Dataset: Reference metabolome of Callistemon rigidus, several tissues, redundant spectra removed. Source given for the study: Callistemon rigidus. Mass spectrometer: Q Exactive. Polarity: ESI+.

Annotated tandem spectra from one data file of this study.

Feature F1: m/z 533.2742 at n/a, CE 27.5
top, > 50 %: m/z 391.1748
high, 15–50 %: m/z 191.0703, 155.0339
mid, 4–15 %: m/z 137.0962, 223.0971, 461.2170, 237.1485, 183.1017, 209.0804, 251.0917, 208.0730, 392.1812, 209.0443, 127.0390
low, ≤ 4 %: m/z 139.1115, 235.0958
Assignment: Ion formula C29H41O9+; adduct and structure open. Estimated probability 0.94.
Peaks:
127.0390: C6H7O3+
137.0962: C9H13O+
155.0339: C7H7O4+
183.1017: C10H15O3+
191.0703: C11H11O3+
209.0443: C10H9O5+
209.0804: C11H13O4+
223.0971: C12H15O4+
237.1485: C14H21O3+
251.0917: C13H15O5+
391.1748: C21H27O7+ (C8H14O2 lost)
461.2170: C25H33O8+ (C4H8O lost)

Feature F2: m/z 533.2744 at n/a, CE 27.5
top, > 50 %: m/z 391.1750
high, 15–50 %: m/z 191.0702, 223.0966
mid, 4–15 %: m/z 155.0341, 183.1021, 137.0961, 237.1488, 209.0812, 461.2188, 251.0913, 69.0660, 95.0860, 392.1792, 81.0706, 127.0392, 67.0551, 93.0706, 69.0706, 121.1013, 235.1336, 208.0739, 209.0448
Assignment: Ion formula C29H41O9+; adduct and structure open. Estimated probability 0.94.
Peaks:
67.0551: C5H7+
69.0706: C5H9+
81.0706: C6H9+
93.0706: C7H9+
95.0860: C7H11+
121.1013: C9H13+
127.0392: C6H7O3+
137.0961: C9H13O+
155.0341: C7H7O4+
183.1021: C10H15O3+
191.0702: C11H11O3+
209.0448: C10H9O5+
209.0812: C11H13O4+
223.0966: C12H15O4+
235.1336: C14H19O3+
237.1488: C14H21O3+
251.0913: C13H15O5+
391.1750: C21H27O7+ (C8H14O2 lost)
461.2188: C25H33O8+ (C4H8O lost)

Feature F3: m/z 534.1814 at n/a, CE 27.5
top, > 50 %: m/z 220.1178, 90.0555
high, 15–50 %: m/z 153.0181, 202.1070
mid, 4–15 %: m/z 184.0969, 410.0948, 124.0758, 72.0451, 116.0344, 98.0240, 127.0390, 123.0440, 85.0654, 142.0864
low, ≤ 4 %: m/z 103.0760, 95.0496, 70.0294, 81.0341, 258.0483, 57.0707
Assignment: Ion formula C22H32NO14+; adduct and structure open. Estimated probability 1.00.
Peaks:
72.0451: C3H6NO+
85.0654: C5H9O+
90.0555: C3H8NO2+
98.0240: C4H4NO2+
116.0344: C4H6NO3+
123.0440: C7H7O2+
124.0758: C7H10NO+
127.0390: C6H7O3+
142.0864: C7H12NO2+
153.0181: C7H5O4+
184.0969: C9H14NO3+
202.1070: C9H16NO4+
220.1178: C9H18NO5+
410.0948: C14H20NO13+ (C8H12O lost)

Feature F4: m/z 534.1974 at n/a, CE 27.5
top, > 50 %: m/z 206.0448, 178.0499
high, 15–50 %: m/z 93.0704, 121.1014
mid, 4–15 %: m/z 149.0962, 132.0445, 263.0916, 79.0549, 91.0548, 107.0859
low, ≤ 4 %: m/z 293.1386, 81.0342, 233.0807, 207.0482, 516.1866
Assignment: Ion formula C26H32NO11+; adduct and structure open. Estimated probability 0.99.
Peaks:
79.0549: C6H7+
91.0548: C7H7+
93.0704: C7H9+
107.0859: C8H11+
121.1014: C9H13+
132.0445: C8H6NO+
149.0962: C10H13O+
178.0499: C9H8NO3+
206.0448: C10H8NO4+
263.0916: C14H15O5+

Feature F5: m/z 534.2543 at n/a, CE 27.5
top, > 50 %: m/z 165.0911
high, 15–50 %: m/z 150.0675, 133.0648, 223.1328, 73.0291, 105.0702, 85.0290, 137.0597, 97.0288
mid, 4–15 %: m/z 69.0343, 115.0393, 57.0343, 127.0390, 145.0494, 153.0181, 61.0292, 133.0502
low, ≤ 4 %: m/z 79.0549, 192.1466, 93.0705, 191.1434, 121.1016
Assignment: C24H40NO12+; most likely C24H36O12 as [M+NH4]+. No structure assigned. Estimated probability 0.97.
Peaks:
57.0343: C3H5O+
61.0292: C2H5O2+
69.0343: C4H5O+
73.0291: C3H5O2+
85.0290: C4H5O2+
97.0288: C5H5O2+
105.0702: C8H9+
115.0393: C5H7O3+
127.0390: C6H7O3+
133.0502: C5H9O4+
133.0648: C9H9O+
137.0597: C8H9O2+
145.0494: C6H9O4+
150.0675: C9H10O2+•
153.0181: C7H5O4+
165.0911: C10H13O2+
223.1328: C13H19O3+

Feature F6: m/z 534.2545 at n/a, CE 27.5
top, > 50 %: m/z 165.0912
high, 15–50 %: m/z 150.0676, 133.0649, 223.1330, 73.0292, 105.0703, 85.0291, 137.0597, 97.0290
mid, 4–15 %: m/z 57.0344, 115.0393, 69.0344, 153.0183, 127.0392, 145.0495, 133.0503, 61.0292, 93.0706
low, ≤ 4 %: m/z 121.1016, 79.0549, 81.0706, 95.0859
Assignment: C24H40NO12+; most likely C24H36O12 as [M+NH4]+. No structure assigned. Estimated probability 0.97.
Peaks:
57.0344: C3H5O+
61.0292: C2H5O2+
69.0344: C4H5O+
73.0292: C3H5O2+
85.0291: C4H5O2+
93.0706: C7H9+
97.0290: C5H5O2+
105.0703: C8H9+
115.0393: C5H7O3+
127.0392: C6H7O3+
133.0503: C5H9O4+
133.0649: C9H9O+
137.0597: C8H9O2+
145.0495: C6H9O4+
150.0676: C9H10O2+•
153.0183: C7H5O4+
165.0912: C10H13O2+
223.1330: C13H19O3+

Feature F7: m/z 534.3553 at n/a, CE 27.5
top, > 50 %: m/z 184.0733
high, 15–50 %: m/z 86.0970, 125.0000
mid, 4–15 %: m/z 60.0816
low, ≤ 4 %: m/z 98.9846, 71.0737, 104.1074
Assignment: [M+H]+ of LPC 19:2, C27H52NO7P (rule-based lipid annotation).
Peaks:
60.0816: C3H10N+
86.0970: C5H12N+
125.0000: C2H6O4P+
184.0733: C5H15NO4P+

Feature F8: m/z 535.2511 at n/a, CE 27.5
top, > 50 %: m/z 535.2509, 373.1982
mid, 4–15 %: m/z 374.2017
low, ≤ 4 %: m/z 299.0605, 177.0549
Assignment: Ion formula C26H40NaO10+; adduct and structure open. Estimated probability 0.90.
Peaks:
177.0549: C10H9O3+
373.1982: C20H30NaO5+ (C6H10O5 lost)
535.2509: precursor

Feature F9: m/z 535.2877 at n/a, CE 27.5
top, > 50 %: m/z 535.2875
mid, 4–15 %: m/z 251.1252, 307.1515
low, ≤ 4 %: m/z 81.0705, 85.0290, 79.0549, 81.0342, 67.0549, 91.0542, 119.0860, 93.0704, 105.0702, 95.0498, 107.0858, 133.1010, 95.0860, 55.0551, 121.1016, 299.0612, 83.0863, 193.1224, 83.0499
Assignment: C27H44NaO9+; most likely C27H44O9 as [M+Na]+. No structure assigned. Estimated probability 0.95.
Peaks:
55.0551: C4H7+
67.0549: C5H7+
79.0549: C6H7+
81.0342: C5H5O+
81.0705: C6H9+
83.0499: C5H7O+
83.0863: C6H11+
85.0290: C4H5O2+
91.0542: C7H7+
93.0704: C7H9+
95.0498: C6H7O+
95.0860: C7H11+
105.0702: C8H9+
107.0858: C8H11+
119.0860: C9H11+
121.1016: C9H13+
133.1010: C10H13+
193.1224: C12H17O2+
251.1252: C12H20NaO4+
307.1515: C15H24NaO5+
535.2875: precursor

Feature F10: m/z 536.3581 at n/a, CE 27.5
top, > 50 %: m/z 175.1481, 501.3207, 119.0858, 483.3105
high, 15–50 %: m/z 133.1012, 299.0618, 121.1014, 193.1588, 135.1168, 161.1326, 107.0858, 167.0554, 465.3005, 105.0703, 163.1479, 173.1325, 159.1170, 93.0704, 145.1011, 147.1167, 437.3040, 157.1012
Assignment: C30H50NO7+; most likely C30H46O7 as [M+NH4]+. No structure assigned. Estimated probability 1.00.
Peaks:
93.0704: C7H9+
105.0703: C8H9+
107.0858: C8H11+
119.0858: C9H11+
121.1014: C9H13+
133.1012: C10H13+
135.1168: C10H15+
145.1011: C11H13+
147.1167: C11H15+
157.1012: C12H13+
159.1170: C12H15+
161.1326: C12H17+
163.1479: C12H19+
167.0554: C5H11O6+
173.1325: C13H17+
175.1481: C13H19+
193.1588: C13H21O+
437.3040: C29H41O3+ (CH9NO4 lost)
465.3005: C30H41O4+ (H9NO3 lost)
483.3105: C30H43O5+ (2 H2O + NH3 lost)
501.3207: C30H45O6+ (H2O + NH3 lost)

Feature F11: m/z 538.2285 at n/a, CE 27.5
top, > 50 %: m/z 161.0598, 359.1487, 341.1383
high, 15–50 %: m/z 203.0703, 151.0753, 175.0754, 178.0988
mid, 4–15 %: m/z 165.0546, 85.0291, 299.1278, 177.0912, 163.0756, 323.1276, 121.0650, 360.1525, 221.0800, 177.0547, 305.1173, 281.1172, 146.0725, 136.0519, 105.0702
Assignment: C26H36NO11+; most likely C26H32O11 as [M+NH4]+. No structure assigned. Estimated probability 0.99.
Peaks:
85.0291: C4H5O2+
105.0702: C8H9+
121.0650: C8H9O+
151.0753: C9H11O2+
161.0598: C10H9O2+
163.0756: C10H11O2+
165.0546: C9H9O3+
175.0754: C11H11O2+
177.0547: C10H9O3+
177.0912: C11H13O2+
178.0988: C11H14O2+•
203.0703: C12H11O3+
281.1172: C18H17O3+
299.1278: C18H19O4+
341.1383: C20H21O5+ (C6H15NO6 lost)
359.1487: C20H23O6+ (C6H13NO5 lost)
Chance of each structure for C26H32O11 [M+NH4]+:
COc1ccc(C2Oc3c(OC4OC(CO)C(O)C(O)C4O)cc(CCC(=O)O)cc3C2C)cc1OC (in silico) 13%
other 87%

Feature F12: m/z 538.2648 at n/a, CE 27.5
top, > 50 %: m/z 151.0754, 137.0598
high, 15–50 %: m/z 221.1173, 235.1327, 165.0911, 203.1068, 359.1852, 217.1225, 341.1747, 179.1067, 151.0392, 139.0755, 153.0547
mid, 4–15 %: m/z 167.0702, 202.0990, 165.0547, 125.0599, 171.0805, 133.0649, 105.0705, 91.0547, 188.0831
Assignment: C27H40NO10+; most likely C27H36O10 as [M+NH4]+. No structure assigned. Estimated probability 1.00.
Peaks:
91.0547: C7H7+
105.0705: C8H9+
125.0599: C7H9O2+
133.0649: C9H9O+
137.0598: C8H9O2+
139.0755: C8H11O2+
151.0392: C8H7O3+
151.0754: C9H11O2+
153.0547: C8H9O3+
165.0547: C9H9O3+
165.0911: C10H13O2+
167.0702: C9H11O3+
171.0805: C12H11O+
179.1067: C11H15O2+
202.0990: C13H14O2+•
203.1068: C13H15O2+
217.1225: C14H17O2+
221.1173: C13H17O3+
235.1327: C14H19O3+
341.1747: C21H25O4+ (C6H15NO6 lost)
359.1852: C21H27O5+ (C6H13NO5 lost)
Chance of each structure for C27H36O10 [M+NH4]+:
COc1ccc(C2OC(c3ccc(OC4OC(CO)C(O)C(O)C4O)c(OC)c3)C(C)C2C)cc1OC (in silico) 12%
other 88%

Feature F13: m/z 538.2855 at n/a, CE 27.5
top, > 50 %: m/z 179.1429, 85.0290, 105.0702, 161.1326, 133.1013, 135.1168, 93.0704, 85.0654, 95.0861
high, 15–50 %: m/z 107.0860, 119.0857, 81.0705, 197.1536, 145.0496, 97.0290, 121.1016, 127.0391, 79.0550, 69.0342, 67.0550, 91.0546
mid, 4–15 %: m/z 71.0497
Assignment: C24H44NO12+; most likely C24H40O12 as [M+NH4]+. No structure assigned. Estimated probability 0.99.
Peaks:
67.0550: C5H7+
69.0342: C4H5O+
71.0497: C4H7O+
79.0550: C6H7+
81.0705: C6H9+
85.0290: C4H5O2+
85.0654: C5H9O+
91.0546: C7H7+
93.0704: C7H9+
95.0861: C7H11+
97.0290: C5H5O2+
105.0702: C8H9+
107.0860: C8H11+
119.0857: C9H11+
121.1016: C9H13+
127.0391: C6H7O3+
133.1013: C10H13+
135.1168: C10H15+
145.0496: C6H9O4+
161.1326: C12H17+
179.1429: C12H19O+
197.1536: C12H21O2+

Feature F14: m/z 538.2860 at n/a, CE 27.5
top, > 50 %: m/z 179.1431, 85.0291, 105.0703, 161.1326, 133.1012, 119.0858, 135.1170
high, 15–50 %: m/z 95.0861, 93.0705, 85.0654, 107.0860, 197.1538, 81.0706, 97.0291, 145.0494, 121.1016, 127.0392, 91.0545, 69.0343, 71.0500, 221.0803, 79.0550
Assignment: C24H44NO12+; most likely C24H40O12 as [M+NH4]+. No structure assigned. Estimated probability 0.99.
Peaks:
69.0343: C4H5O+
71.0500: C4H7O+
79.0550: C6H7+
81.0706: C6H9+
85.0291: C4H5O2+
85.0654: C5H9O+
91.0545: C7H7+
93.0705: C7H9+
95.0861: C7H11+
97.0291: C5H5O2+
105.0703: C8H9+
107.0860: C8H11+
119.0858: C9H11+
121.1016: C9H13+
127.0392: C6H7O3+
133.1012: C10H13+
135.1170: C10H15+
145.0494: C6H9O4+
161.1326: C12H17+
179.1431: C12H19O+
197.1538: C12H21O2+
221.0803: C12H13O4+

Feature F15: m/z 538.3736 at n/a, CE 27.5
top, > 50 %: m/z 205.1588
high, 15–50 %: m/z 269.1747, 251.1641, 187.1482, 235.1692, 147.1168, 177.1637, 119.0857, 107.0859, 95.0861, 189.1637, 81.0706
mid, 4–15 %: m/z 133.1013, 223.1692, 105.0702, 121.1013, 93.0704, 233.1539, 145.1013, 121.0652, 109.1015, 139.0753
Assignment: C30H52NO7+; most likely C30H48O7 as [M+NH4]+. No structure assigned. Estimated probability 0.98.
Peaks:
81.0706: C6H9+
93.0704: C7H9+
95.0861: C7H11+
105.0702: C8H9+
107.0859: C8H11+
109.1015: C8H13+
119.0857: C9H11+
121.0652: C8H9O+
121.1013: C9H13+
133.1013: C10H13+
139.0753: C8H11O2+
145.1013: C11H13+
147.1168: C11H15+
177.1637: C13H21+
187.1482: C14H19+
189.1637: C14H21+
205.1588: C14H21O+
223.1692: C14H23O2+
233.1539: C15H21O2+
235.1692: C15H23O2+
251.1641: C15H23O3+
269.1747: C15H25O4+

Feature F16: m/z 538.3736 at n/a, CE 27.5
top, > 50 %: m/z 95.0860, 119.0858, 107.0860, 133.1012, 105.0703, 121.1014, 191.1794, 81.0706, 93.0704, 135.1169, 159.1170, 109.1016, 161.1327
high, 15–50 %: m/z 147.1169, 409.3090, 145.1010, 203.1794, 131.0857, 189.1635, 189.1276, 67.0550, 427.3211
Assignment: C30H52NO7+; most likely C30H48O7 as [M+NH4]+. No structure assigned. Estimated probability 0.95.
Peaks:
67.0550: C5H7+
81.0706: C6H9+
93.0704: C7H9+
95.0860: C7H11+
105.0703: C8H9+
107.0860: C8H11+
109.1016: C8H13+
119.0858: C9H11+
121.1014: C9H13+
131.0857: C10H11+
133.1012: C10H13+
135.1169: C10H15+
145.1010: C11H13+
147.1169: C11H15+
159.1170: C12H15+
161.1327: C12H17+
189.1276: C13H17O+
189.1635: C14H21+
191.1794: C14H23+
203.1794: C15H23+
427.3211: C28H43O3+ (C2H9NO4 lost)

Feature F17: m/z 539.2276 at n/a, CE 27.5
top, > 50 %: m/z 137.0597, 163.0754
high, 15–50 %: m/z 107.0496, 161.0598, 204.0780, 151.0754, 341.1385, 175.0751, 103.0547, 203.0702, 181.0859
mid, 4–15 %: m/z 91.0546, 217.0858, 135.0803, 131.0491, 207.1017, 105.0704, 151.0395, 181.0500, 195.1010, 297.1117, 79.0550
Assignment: Ion formula C30H35O9+; adduct and structure open. Estimated probability 0.99.
Peaks:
79.0550: C6H7+
91.0546: C7H7+
103.0547: C8H7+
105.0704: C8H9+
107.0496: C7H7O+
131.0491: C9H7O+
135.0803: C9H11O+
137.0597: C8H9O2+
151.0395: C8H7O3+
151.0754: C9H11O2+
161.0598: C10H9O2+
163.0754: C10H11O2+
175.0751: C11H11O2+
181.0500: C9H9O4+
181.0859: C10H13O3+
195.1010: C11H15O3+
203.0702: C12H11O3+
204.0780: C12H12O3+•
207.1017: C12H15O3+
217.0858: C13H13O3+
297.1117: C18H17O4+
341.1385: C20H21O5+ (C10H14O4 lost)

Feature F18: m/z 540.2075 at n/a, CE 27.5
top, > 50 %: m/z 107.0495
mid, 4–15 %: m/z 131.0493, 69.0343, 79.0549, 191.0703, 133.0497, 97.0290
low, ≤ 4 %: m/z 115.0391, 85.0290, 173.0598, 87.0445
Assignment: C25H34NO12+; most likely C25H30O12 as [M+NH4]+. No structure assigned. Estimated probability 0.97.
Peaks:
69.0343: C4H5O+
79.0549: C6H7+
97.0290: C5H5O2+
107.0495: C7H7O+
131.0493: C9H7O+
133.0497: C5H9O4+
191.0703: C11H11O3+
Chance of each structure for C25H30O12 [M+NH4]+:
O=C(OCc1ccccc1OC1OC(COC2OCC(O)(CO)C2O)C(O)C(O)C1O)c1ccccc1 (in silico) 12%
other 88%

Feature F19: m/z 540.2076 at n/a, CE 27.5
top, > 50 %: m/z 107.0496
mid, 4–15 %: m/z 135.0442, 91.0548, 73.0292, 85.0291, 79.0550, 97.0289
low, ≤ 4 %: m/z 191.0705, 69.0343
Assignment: C25H34NO12+; most likely C25H30O12 as [M+NH4]+. No structure assigned. Estimated probability 0.96.
Peaks:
73.0292: C3H5O2+
79.0550: C6H7+
85.0291: C4H5O2+
91.0548: C7H7+
97.0289: C5H5O2+
107.0496: C7H7O+
135.0442: C8H7O2+
Chance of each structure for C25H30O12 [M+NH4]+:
O=C(OCc1ccccc1OC1OC(COC2OCC(O)(CO)C2O)C(O)C(O)C1O)c1ccccc1 (in silico) 12%
other 88%

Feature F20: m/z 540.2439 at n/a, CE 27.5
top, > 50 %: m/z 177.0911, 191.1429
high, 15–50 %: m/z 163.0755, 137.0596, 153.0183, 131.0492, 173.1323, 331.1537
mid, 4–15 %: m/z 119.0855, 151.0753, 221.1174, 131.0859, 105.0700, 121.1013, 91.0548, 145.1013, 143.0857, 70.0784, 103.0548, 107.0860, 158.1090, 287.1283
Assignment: C26H38NO11+; most likely C26H34O11 as [M+NH4]+. No structure assigned. Estimated probability 0.96.
Peaks:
91.0548: C7H7+
103.0548: C8H7+
105.0700: C8H9+
107.0860: C8H11+
119.0855: C9H11+
121.1013: C9H13+
131.0492: C9H7O+
131.0859: C10H11+
137.0596: C8H9O2+
143.0857: C11H11+
145.1013: C11H13+
151.0753: C9H11O2+
153.0183: C7H5O4+
163.0755: C10H11O2+
173.1323: C13H17+
177.0911: C11H13O2+
191.1429: C13H19O+
221.1174: C13H17O3+
287.1283: C17H19O4+
331.1537: C19H23O5+

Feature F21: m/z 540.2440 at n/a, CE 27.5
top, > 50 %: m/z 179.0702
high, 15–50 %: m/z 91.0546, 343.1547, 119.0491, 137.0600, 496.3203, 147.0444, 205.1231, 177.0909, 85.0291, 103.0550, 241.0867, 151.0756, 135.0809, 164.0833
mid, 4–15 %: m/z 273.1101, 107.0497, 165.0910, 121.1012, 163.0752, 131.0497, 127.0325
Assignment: C26H38NO11+; most likely C26H34O11 as [M+NH4]+. No structure assigned. Estimated probability 0.95.
Peaks:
85.0291: C4H5O2+
91.0546: C7H7+
103.0550: C8H7+
107.0497: C7H7O+
119.0491: C8H7O+
121.1012: C9H13+
131.0497: C9H7O+
135.0809: C9H11O+
137.0600: C8H9O2+
147.0444: C9H7O2+
151.0756: C9H11O2+
163.0752: C10H11O2+
164.0833: C10H12O2+•
165.0910: C10H13O2+
177.0909: C11H13O2+
179.0702: C10H11O3+
205.1231: C13H17O2+
241.0867: C15H13O3+
343.1547: C20H23O5+ (C6H15NO6 lost)

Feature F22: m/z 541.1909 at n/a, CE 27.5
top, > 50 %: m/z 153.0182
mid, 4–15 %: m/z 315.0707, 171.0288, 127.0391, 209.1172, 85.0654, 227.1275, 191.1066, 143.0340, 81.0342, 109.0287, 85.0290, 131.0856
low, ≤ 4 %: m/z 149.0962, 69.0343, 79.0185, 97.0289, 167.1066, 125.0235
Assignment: C25H33O13+; most likely C25H32O13 as [M+H]+. No structure assigned. Estimated probability 0.95.
Peaks:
81.0342: C5H5O+
85.0290: C4H5O2+
85.0654: C5H9O+
109.0287: C6H5O2+
127.0391: C6H7O3+
131.0856: C10H11+
143.0340: C6H7O4+
153.0182: C7H5O4+
171.0288: C7H7O5+
191.1066: C12H15O2+
209.1172: C12H17O3+
227.1275: C12H19O4+
315.0707: C13H15O9+
Chance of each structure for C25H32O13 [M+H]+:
O=C(O)CC1CCC(=O)C1CC=CCCOC1OC(COC(=O)c2cc(O)c(O)c(O)c2)C(O)C(O)C1O 12%
other 88%

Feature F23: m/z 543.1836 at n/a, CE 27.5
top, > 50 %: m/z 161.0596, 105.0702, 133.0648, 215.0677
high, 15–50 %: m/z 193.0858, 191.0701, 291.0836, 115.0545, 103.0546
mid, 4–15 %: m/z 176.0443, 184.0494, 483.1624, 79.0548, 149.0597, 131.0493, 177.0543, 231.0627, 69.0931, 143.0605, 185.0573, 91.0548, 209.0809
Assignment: C26H32NaO11+; most likely C26H32O11 as [M+Na]+. No structure assigned. Estimated probability 0.99.
Peaks:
79.0548: C6H7+
91.0548: C7H7+
103.0546: C8H7+
105.0702: C8H9+
115.0545: C9H7+
131.0493: C9H7O+
133.0648: C9H9O+
149.0597: C9H9O2+
161.0596: C10H9O2+
176.0443: C8H9NaO3+•
177.0543: C10H9O3+
184.0494: C10H9NaO2+•
185.0573: C10H10NaO2+
191.0701: C11H11O3+
193.0858: C11H13O3+
209.0809: C11H13O4+
215.0677: C11H12NaO3+
231.0627: C11H12NaO4+
291.0836: C13H16NaO6+
483.1624: C24H28NaO9+ (C2H4O2 lost)
Chance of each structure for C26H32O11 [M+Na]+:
COc1cc(C(O)C(COC(C)=O)Oc2c(OC)cc(C=CCOC(C)=O)cc2OC)cc(OC)c1O (in silico) 13%
other 87%

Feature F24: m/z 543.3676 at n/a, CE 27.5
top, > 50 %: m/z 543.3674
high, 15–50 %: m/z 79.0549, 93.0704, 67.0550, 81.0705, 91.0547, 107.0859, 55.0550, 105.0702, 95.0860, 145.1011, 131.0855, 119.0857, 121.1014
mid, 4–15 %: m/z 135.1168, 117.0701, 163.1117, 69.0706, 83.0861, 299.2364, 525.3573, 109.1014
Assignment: Ion formula C33H51O6+; adduct and structure open. Estimated probability 0.98.
Peaks:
55.0550: C4H7+
67.0550: C5H7+
69.0706: C5H9+
79.0549: C6H7+
81.0705: C6H9+
83.0861: C6H11+
91.0547: C7H7+
93.0704: C7H9+
95.0860: C7H11+
105.0702: C8H9+
107.0859: C8H11+
109.1014: C8H13+
117.0701: C9H9+
119.0857: C9H11+
121.1014: C9H13+
131.0855: C10H11+
135.1168: C10H15+
145.1011: C11H13+
163.1117: C11H15O+
299.2364: C21H31O+
525.3573: C33H49O5+ (H2O lost)
543.3674: precursor

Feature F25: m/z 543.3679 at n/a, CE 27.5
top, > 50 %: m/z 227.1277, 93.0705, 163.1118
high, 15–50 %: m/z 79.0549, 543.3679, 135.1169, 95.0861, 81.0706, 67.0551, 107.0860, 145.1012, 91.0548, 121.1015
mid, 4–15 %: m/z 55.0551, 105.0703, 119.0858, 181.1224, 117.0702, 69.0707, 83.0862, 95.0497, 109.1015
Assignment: Ion formula C33H51O6+; adduct and structure open. Estimated probability 0.94.
Peaks:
55.0551: C4H7+
67.0551: C5H7+
69.0707: C5H9+
79.0549: C6H7+
81.0706: C6H9+
83.0862: C6H11+
91.0548: C7H7+
93.0705: C7H9+
95.0497: C6H7O+
95.0861: C7H11+
105.0703: C8H9+
107.0860: C8H11+
109.1015: C8H13+
117.0702: C9H9+
119.0858: C9H11+
121.1015: C9H13+
135.1169: C10H15+
145.1012: C11H13+
163.1118: C11H15O+
181.1224: C11H17O2+
227.1277: C12H19O4+
543.3679: precursor
